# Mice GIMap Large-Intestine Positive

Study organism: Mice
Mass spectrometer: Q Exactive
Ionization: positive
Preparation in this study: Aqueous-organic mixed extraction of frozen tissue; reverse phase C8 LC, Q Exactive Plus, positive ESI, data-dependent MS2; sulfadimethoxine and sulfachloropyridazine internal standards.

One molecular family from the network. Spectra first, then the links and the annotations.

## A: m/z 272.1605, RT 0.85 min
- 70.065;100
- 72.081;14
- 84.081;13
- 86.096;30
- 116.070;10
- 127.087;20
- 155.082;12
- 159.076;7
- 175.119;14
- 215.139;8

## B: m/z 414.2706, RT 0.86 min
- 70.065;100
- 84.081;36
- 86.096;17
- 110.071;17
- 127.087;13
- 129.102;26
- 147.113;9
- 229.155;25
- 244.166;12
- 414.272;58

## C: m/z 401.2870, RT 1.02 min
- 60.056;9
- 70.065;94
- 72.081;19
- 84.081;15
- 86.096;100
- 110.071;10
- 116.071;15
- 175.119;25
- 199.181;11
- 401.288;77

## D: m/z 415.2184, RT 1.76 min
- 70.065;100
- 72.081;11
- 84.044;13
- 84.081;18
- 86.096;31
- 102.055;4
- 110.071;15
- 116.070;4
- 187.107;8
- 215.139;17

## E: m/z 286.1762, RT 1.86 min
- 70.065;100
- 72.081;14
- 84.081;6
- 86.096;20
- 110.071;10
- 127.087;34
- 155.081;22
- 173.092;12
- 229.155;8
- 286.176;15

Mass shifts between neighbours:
C = A +C6H15N3 (129.126)
E = A +CH2 (14.016)
B = E +C6H12N2O (128.094)
D = E +C5H7NO3 (129.042)

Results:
C: Tentative: leucylisoleucylarginine (C18H36N6O4, [M+H]+), CCC(C)C(NC(=O)C(N)CC(C)C)C(=O)NC(CCCN=C(N)N)C(=O)O, or a close isomer. Ambiguous: leucylleucylarginine (CC(C)CC(N)C(=O)NC(CC(C)C)C(=O)NC(CCCN=C(N)N)C(=O)O) fits too. Class: Organic Polymers > Polypeptides.
A: Ion C12H22N3O4+, likely [M+H]+ of C12H21N3O4; structure open. Likely class: Polypeptides.
E: Level 3: related to the [M+H]+ ion of diprotin A, CCC(C)C(N)C(=O)N1CCCC1C(=O)NC(C(=O)O)C(C)CC, with -C4H8 (-56.0626 Da). That gives C13H23N3O4 ([M+H]+). Treat the relationship as a lead only.
B: Ion C19H36N5O5+, likely [M+H]+ of C19H35N5O5; structure open. Likely class: Polypeptides. Estimated probability 0.97.
D: Ion C18H31N4O7+, likely [M+H]+ of C18H30N4O7; structure open.
